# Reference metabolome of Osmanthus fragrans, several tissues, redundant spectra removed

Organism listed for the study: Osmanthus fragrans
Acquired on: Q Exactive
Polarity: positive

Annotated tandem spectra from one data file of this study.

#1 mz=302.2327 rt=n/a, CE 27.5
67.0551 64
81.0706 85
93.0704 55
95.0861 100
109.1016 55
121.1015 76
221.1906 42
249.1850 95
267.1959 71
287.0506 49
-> C16H32NO4+; most likely C16H28O4 as [M+NH4]+. No structure assigned. (p = 0.93).
Fragment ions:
  267.1959 C16H27O3+ loss of H2O + NH3
  249.1850 C16H25O2+ loss of 2 H2O + NH3
  221.1906 C15H25O+ loss of CH7NO3
  121.1015 C9H13+
  109.1016 C8H13+
  95.0861 C7H11+
  93.0704 C7H9+
  81.0706 C6H9+
  67.0551 C5H7+

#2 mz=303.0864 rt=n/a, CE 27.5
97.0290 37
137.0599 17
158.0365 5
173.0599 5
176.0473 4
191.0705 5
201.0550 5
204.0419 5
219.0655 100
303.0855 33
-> The ion is C16H15O6+. (p = 1.00).
Fragment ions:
  303.0855 C16H15O6+ (precursor)
  219.0655 C12H11O4+ loss of C4H4O2
  201.0550 C12H9O3+
  191.0705 C11H11O3+
  173.0599 C11H9O2+
  137.0599 C8H9O2+
  97.0290 C5H5O2+

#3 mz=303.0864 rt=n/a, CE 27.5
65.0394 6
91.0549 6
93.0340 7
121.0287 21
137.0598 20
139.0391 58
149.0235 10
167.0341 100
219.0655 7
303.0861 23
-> C16H15O6+; most likely C16H14O6 as [M+H]+. No structure assigned. (p = 0.84).
Fragment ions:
  303.0861 C16H15O6+ (precursor)
  219.0655 C12H11O4+ loss of C4H4O2
  167.0341 C8H7O4+
  149.0235 C8H5O3+
  139.0391 C7H7O3+
  137.0598 C8H9O2+
  121.0287 C7H5O2+
  93.0340 C6H5O+
  91.0549 C7H7+
  65.0394 C5H5+

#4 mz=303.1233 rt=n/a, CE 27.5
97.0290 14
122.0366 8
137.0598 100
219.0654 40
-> C17H19O5+; most likely C17H18O5 as [M+H]+. No structure assigned. (p = 0.83).
Fragment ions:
  219.0654 C12H11O4+ loss of C5H8O
  137.0598 C8H9O2+
  97.0290 C5H5O2+

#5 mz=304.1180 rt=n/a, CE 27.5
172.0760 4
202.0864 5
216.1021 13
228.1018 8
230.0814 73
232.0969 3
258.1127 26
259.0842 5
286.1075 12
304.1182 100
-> C16H18NO5+; most likely C16H17NO5 as [M+H]+. No structure assigned. (p = 0.80).
Chance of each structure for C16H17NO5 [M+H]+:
  O=C1C=C2Nc3ccc(CCO)cc3OC23CCOC1(O)C3: 0.12
  other: 0.88
Fragment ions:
  304.1182 C16H18NO5+ (precursor)
  286.1075 C16H16NO4+ loss of H2O
  258.1127 C15H16NO3+ loss of CH2O2
  232.0969 C13H14NO3+ loss of C3H4O2
  230.0814 C13H12NO3+ loss of C3H6O2
  228.1018 C14H14NO2+ loss of C2H4O3
  216.1021 C13H14NO2+ loss of C3H4O3
  202.0864 C12H12NO2+
  172.0760 C11H10NO+

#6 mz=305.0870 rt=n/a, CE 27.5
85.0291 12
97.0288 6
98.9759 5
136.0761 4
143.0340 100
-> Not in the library, but it fragments like 2-methyl-3-[(2S,3R,4S,5S,6R)-3,4,5-trihydroxy-6-(hydroxymethyl)oxan-2-yl]oxypyran-4-one (Cc1occc(=O)c1OC1OC(CO)C(O)C(O)C1O) offset by +15.9949 = +O. That gives C12H16O9 ([M+H]+). The formula is firmer than the structure.
Fragment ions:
  143.0340 C6H7O4+
  97.0288 C5H5O2+
  85.0291 C4H5O2+

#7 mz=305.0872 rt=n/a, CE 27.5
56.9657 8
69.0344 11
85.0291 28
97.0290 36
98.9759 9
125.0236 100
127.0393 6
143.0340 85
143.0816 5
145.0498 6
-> C12H17O9+; most likely C12H16O9 as [M+H]+. No structure assigned. (p = 0.97).
Fragment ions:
  145.0498 C6H9O4+
  143.0340 C6H7O4+
  127.0393 C6H7O3+
  125.0236 C6H5O3+
  97.0290 C5H5O2+
  85.0291 C4H5O2+
  69.0344 C4H5O+

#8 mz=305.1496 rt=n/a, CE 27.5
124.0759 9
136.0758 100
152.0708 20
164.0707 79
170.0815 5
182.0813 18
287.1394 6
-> The ion is C16H21N2O4+. Class: Pyridines and derivatives. (p = 1.00).
Fragment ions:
  287.1394 C16H19N2O3+ loss of H2O
  182.0813 C9H12NO3+
  170.0815 C8H12NO3+
  164.0707 C9H10NO2+
  152.0708 C8H10NO2+
  136.0758 C8H10NO+
  124.0759 C7H10NO+

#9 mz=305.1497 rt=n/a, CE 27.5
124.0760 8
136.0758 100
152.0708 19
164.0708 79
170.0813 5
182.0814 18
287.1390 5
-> The ion is C16H21N2O4+. Class: Pyridines and derivatives. (p = 1.00).
Fragment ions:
  287.1390 C16H19N2O3+ loss of H2O
  182.0814 C9H12NO3+
  170.0813 C8H12NO3+
  164.0708 C9H10NO2+
  152.0708 C8H10NO2+
  136.0758 C8H10NO+
  124.0760 C7H10NO+

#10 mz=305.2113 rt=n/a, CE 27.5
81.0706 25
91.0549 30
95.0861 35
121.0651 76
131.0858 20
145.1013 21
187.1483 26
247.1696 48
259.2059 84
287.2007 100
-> The ion is C19H29O3+. (p = 0.99).
Fragment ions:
  287.2007 C19H27O2+ loss of H2O
  259.2059 C18H27O+ loss of CH2O2
  247.1696 C16H23O2+ loss of C3H6O
  187.1483 C14H19+
  145.1013 C11H13+
  131.0858 C10H11+
  121.0651 C8H9O+
  95.0861 C7H11+
  91.0549 C7H7+
  81.0706 C6H9+

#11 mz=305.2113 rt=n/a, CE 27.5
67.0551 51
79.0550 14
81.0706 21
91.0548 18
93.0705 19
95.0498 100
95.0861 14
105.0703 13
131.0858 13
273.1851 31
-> The ion is C19H29O3+. (p = 1.00).
Fragment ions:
  273.1851 C18H25O2+ loss of CH4O
  131.0858 C10H11+
  105.0703 C8H9+
  95.0861 C7H11+
  95.0498 C6H7O+
  93.0705 C7H9+
  91.0548 C7H7+
  81.0706 C6H9+
  79.0550 C6H7+
  67.0551 C5H7+

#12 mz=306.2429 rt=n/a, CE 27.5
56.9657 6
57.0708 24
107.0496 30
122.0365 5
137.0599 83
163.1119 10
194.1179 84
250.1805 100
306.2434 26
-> The ion is C19H32NO2+. Class: Benzene and substituted derivatives. (p = 1.00).
Fragment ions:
  306.2434 C19H32NO2+ (precursor)
  250.1805 C15H24NO2+ loss of C4H8
  194.1179 C11H16NO2+
  163.1119 C11H15O+
  137.0599 C8H9O2+
  107.0496 C7H7O+
  57.0708 C4H9+

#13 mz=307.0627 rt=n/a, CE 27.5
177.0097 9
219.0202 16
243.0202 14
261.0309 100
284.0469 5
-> Unassigned.

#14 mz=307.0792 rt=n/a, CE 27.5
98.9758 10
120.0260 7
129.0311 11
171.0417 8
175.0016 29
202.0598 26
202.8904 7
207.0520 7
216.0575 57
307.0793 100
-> No confident match or formula.

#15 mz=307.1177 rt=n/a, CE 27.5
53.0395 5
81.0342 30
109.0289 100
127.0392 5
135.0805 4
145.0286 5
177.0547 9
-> The ion is C16H19O6+. (p = 0.90).
Fragment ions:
  177.0547 C10H9O3+
  145.0286 C9H5O2+
  135.0805 C9H11O+
  127.0392 C6H7O3+
  109.0289 C6H5O2+
  81.0342 C5H5O+
  53.0395 C4H5+

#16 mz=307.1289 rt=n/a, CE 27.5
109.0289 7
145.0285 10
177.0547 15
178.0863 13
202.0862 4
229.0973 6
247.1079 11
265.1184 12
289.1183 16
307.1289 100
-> The ion is C15H19N2O5+. (p = 0.98).
Fragment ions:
  307.1289 C15H19N2O5+ (precursor)
  289.1183 C15H17N2O4+ loss of H2O
  265.1184 C13H17N2O4+ loss of C2H2O
  247.1079 C13H15N2O3+ loss of C2H4O2
  229.0973 C13H13N2O2+ loss of C2H6O3
  202.0862 C12H12NO2+
  178.0863 C10H12NO2+
  177.0547 C10H9O3+
  145.0285 C9H5O2+
  109.0289 C6H5O2+

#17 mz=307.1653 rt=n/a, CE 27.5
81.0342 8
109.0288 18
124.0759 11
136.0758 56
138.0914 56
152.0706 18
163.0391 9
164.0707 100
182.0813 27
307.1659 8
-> The ion is C16H23N2O4+. (p = 0.99).
Fragment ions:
  307.1659 C16H23N2O4+ (precursor)
  182.0813 C9H12NO3+
  164.0707 C9H10NO2+
  163.0391 C9H7O3+
  152.0706 C8H10NO2+
  138.0914 C8H12NO+
  136.0758 C8H10NO+
  124.0759 C7H10NO+
  109.0288 C6H5O2+
  81.0342 C5H5O+

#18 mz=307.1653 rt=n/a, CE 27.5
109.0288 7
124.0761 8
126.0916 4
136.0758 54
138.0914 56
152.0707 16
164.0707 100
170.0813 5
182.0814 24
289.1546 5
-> The ion is C16H23N2O4+. (p = 0.99).
Fragment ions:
  289.1546 C16H21N2O3+ loss of H2O
  182.0814 C9H12NO3+
  170.0813 C8H12NO3+
  164.0707 C9H10NO2+
  152.0707 C8H10NO2+
  138.0914 C8H12NO+
  136.0758 C8H10NO+
  126.0916 C7H12NO+
  124.0761 C7H10NO+
  109.0288 C6H5O2+

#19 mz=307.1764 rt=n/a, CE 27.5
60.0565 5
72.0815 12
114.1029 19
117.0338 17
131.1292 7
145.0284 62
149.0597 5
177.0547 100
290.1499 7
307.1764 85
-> C15H22N4O3, [M+H]+: Feruloyl agmatine or an isomer (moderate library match). C(CCN=C(N)N)CNC(=O)C=Cc1ccc(O)c(OC)c1.
Fragment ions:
  307.1764 C15H23N4O3+ (precursor)
  177.0547 C10H9O3+
  145.0284 C9H5O2+
  131.1292 C5H15N4+
  114.1029 C5H12N3+
  72.0815 C4H10N+

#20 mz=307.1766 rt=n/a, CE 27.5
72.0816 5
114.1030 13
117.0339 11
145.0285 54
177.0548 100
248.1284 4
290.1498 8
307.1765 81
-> Level 2: Feruloyl agmatine | C15H22N4O3 | [M+H]+ | COc1cc(C=CC(=O)NCCCCN=C(N)N)ccc1O.
Fragment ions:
  307.1765 C15H23N4O3+ (precursor)
  177.0548 C10H9O3+ feruloyl acylium
  145.0285 C9H5O2+
  114.1030 C5H12N3+
  72.0816 C4H10N+

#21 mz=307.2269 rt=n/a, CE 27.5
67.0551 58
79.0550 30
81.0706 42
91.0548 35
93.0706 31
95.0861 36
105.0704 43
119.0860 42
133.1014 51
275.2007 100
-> The ion is C19H31O3+. (p = 1.00).
Chance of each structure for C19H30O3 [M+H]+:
  CCC=CCC1C(=O)C=CC1CCCCCCCC(=O)OC: 0.10
  other: 0.90
Fragment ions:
  275.2007 C18H27O2+ loss of CH4O
  133.1014 C10H13+
  119.0860 C9H11+
  105.0704 C8H9+
  95.0861 C7H11+
  93.0706 C7H9+
  91.0548 C7H7+
  81.0706 C6H9+
  79.0550 C6H7+
  67.0551 C5H7+

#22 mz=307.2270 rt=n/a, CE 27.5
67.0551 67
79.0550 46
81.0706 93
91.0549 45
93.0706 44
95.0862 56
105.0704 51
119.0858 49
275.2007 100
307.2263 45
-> The ion is C19H31O3+. (p = 1.00).
Chance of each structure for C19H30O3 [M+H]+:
  CCC=CCC1C(=O)C=CC1CCCCCCCC(=O)OC: 0.10
  other: 0.90
Fragment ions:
  307.2263 C19H31O3+ (precursor)
  275.2007 C18H27O2+ loss of CH4O
  119.0858 C9H11+
  105.0704 C8H9+
  95.0862 C7H11+
  93.0706 C7H9+
  91.0549 C7H7+
  81.0706 C6H9+
  79.0550 C6H7+
  67.0551 C5H7+

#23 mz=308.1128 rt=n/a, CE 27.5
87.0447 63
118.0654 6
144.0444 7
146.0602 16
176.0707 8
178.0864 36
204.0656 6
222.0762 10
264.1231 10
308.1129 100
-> The ion is C15H18NO6+. (p = 0.98).
Fragment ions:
  308.1129 C15H18NO6+ (precursor)
  264.1231 C14H18NO4+ loss of CO2
  222.0762 C11H12NO4+ loss of C4H6O2
  204.0656 C11H10NO3+
  178.0864 C10H12NO2+
  176.0707 C10H10NO2+
  146.0602 C9H8NO+
  144.0444 C9H6NO+
  118.0654 C8H8N+
  87.0447 C4H7O2+

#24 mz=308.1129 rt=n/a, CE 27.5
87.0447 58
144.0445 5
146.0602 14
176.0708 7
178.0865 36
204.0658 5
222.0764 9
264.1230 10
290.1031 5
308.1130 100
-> The ion is C15H18NO6+. (p = 0.98).
Fragment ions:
  308.1130 C15H18NO6+ (precursor)
  290.1031 C15H16NO5+ loss of H2O
  264.1230 C14H18NO4+ loss of CO2
  222.0764 C11H12NO4+ loss of C4H6O2
  204.0658 C11H10NO3+
  178.0865 C10H12NO2+
  176.0708 C10H10NO2+
  146.0602 C9H8NO+
  144.0445 C9H6NO+
  87.0447 C4H7O2+

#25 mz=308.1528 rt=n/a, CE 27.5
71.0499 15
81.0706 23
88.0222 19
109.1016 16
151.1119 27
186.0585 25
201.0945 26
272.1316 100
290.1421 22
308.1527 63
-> C13H26NO5S+; most likely C13H25NO5S as [M+H]+. No structure assigned. Class: Carboxylic acids and derivatives. (p = 0.96).
Fragment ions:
  308.1527 C13H26NO5S+ (precursor)
  290.1421 C13H24NO4S+ loss of H2O
  272.1316 C13H22NO3S+ loss of 2 H2O
  201.0945 C10H17O2S+
  151.1119 C10H15O+
  109.1016 C8H13+
  88.0222 C3H6NS+
  81.0706 C6H9+
  71.0499 C4H7O+

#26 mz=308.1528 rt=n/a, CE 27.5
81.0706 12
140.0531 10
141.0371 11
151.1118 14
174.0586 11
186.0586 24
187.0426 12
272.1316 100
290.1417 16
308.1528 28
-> C13H26NO5S+; most likely C13H25NO5S as [M+H]+. No structure assigned. (p = 0.96).
Fragment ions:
  308.1528 C13H26NO5S+ (precursor)
  272.1316 C13H22NO3S+ loss of 2 H2O
  174.0586 C7H12NO2S+
  151.1118 C10H15O+
  141.0371 C7H9OS+
  140.0531 C7H10NS+
  81.0706 C6H9+

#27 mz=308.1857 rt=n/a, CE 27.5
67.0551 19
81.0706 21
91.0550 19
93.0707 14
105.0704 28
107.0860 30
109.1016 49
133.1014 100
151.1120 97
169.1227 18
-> C17H26NO4+; most likely C17H22O4 as [M+NH4]+. No structure assigned. (p = 0.97).
Fragment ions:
  169.1227 C10H17O2+
  151.1120 C10H15O+
  133.1014 C10H13+
  109.1016 C8H13+
  107.0860 C8H11+
  105.0704 C8H9+
  93.0707 C7H9+
  91.0550 C7H7+
  81.0706 C6H9+
  67.0551 C5H7+

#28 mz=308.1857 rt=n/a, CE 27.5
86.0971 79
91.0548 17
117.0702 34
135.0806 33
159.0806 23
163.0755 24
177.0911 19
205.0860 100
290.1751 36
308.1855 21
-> The ion is C17H26NO4+. (p = 0.99).
Fragment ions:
  308.1855 C17H26NO4+ (precursor)
  290.1751 C17H24NO3+ loss of H2O
  205.0860 C12H13O3+
  177.0911 C11H13O2+
  163.0755 C10H11O2+
  159.0806 C11H11O+
  135.0806 C9H11O+
  117.0702 C9H9+
  91.0548 C7H7+
  86.0971 C5H12N+

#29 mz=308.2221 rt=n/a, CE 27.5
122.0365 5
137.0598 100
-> Dihydrocapsaicin, C18H29NO3, [M+H]+, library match (level 2). SMILES COc1cc(CNC(=O)CCCCCCC(C)C)ccc1O Ambiguous: n-vanillyldecanamide (CCCCCCCCCC(=O)NCc1ccc(O)c(OC)c1) fits too. Class: Phenols.
Fragment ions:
  137.0598 C8H9O2+

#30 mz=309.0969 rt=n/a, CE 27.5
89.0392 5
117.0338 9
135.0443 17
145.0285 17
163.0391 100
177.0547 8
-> The ion is C15H17O7+. (p = 1.00).
Fragment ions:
  177.0547 C10H9O3+
  163.0391 C9H7O3+
  145.0285 C9H5O2+
  135.0443 C8H7O2+
  117.0338 C8H5O+
  89.0392 C7H5+

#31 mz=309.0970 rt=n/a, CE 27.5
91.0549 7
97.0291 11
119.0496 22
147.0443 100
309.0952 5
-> The ion is C15H17O7+. Class: Cinnamic acids and derivatives. (p = 1.00).
Fragment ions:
  309.0952 C15H17O7+ (precursor)
  147.0443 C9H7O2+
  119.0496 C8H7O+
  97.0291 C5H5O2+
  91.0549 C7H7+

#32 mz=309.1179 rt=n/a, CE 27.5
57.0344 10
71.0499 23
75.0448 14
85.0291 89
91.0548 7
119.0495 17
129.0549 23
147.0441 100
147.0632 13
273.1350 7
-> The ion is C12H21O9+. (p = 0.99).
Fragment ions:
  147.0441 C9H7O2+
  129.0549 C6H9O3+
  119.0495 C8H7O+
  91.0548 C7H7+
  85.0291 C4H5O2+
  75.0448 C3H7O2+
  71.0499 C4H7O+
  57.0344 C3H5O+

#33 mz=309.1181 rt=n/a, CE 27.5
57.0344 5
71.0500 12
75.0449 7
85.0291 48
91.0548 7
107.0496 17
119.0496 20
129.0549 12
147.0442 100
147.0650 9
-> The ion is C12H21O9+. (p = 0.99).
Fragment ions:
  147.0650 C6H11O4+
  147.0442 C9H7O2+
  129.0549 C6H9O3+
  119.0496 C8H7O+
  107.0496 C7H7O+
  91.0548 C7H7+
  85.0291 C4H5O2+
  75.0449 C3H7O2+
  71.0500 C4H7O+
  57.0344 C3H5O+

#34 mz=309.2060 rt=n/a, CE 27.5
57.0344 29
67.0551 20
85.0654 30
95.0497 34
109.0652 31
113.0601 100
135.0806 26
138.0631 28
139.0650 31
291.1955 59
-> The ion is C18H29O4+. (p = 0.97).
Fragment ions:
  291.1955 C18H27O3+ loss of H2O
  135.0806 C9H11O+
  113.0601 C6H9O2+
  109.0652 C7H9O+
  95.0497 C6H7O+
  85.0654 C5H9O+
  67.0551 C5H7+
  57.0344 C3H5O+

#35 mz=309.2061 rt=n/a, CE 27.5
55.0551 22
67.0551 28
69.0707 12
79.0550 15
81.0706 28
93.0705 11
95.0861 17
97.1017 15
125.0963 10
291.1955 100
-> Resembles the [M+H-2H2O]+ spectrum of FA 18:2;O3 (m/z 293.2111); the precursor differs by +O. Ion formula C18H29O4+. Probably an extra oxygen (hydroxylated or oxidized form); the site is not known. The scaffold is a hypothesis.
Fragment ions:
  291.1955 C18H27O3+ loss of H2O
  125.0963 C8H13O+
  97.1017 C7H13+
  95.0861 C7H11+
  93.0705 C7H9+
  81.0706 C6H9+
  79.0550 C6H7+
  69.0707 C5H9+
  67.0551 C5H7+
  55.0551 C4H7+

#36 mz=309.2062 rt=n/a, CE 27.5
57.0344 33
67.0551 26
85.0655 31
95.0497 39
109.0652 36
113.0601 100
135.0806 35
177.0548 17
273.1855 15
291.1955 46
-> The ion is C18H29O4+. (p = 0.97).
Fragment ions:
  291.1955 C18H27O3+ loss of H2O
  273.1855 C18H25O2+ loss of 2 H2O
  135.0806 C9H11O+
  113.0601 C6H9O2+
  109.0652 C7H9O+
  95.0497 C6H7O+
  85.0655 C5H9O+
  67.0551 C5H7+
  57.0344 C3H5O+

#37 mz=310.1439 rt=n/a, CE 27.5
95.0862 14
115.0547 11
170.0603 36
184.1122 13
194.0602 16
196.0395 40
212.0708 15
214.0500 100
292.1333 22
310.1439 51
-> The ion is C19H20NO3+. (p = 0.99).
Fragment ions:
  310.1439 C19H20NO3+ (precursor)
  292.1333 C19H18NO2+ loss of H2O
  214.0500 C12H8NO3+ loss of C7H12
  212.0708 C13H10NO2+ loss of C6H10O
  194.0602 C13H8NO+
  184.1122 C13H14N+
  170.0603 C11H8NO+
  115.0547 C9H7+
  95.0862 C7H11+

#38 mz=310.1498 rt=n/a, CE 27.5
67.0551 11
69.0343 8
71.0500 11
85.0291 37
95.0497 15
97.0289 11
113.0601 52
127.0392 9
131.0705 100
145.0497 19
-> C12H24NO8+; most likely C12H20O8 as [M+NH4]+. No structure assigned. (p = 0.97).
Fragment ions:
  145.0497 C6H9O4+
  131.0705 C6H11O3+
  127.0392 C6H7O3+
  113.0601 C6H9O2+
  97.0289 C5H5O2+
  95.0497 C6H7O+
  85.0291 C4H5O2+
  71.0500 C4H7O+
  69.0343 C4H5O+
  67.0551 C5H7+
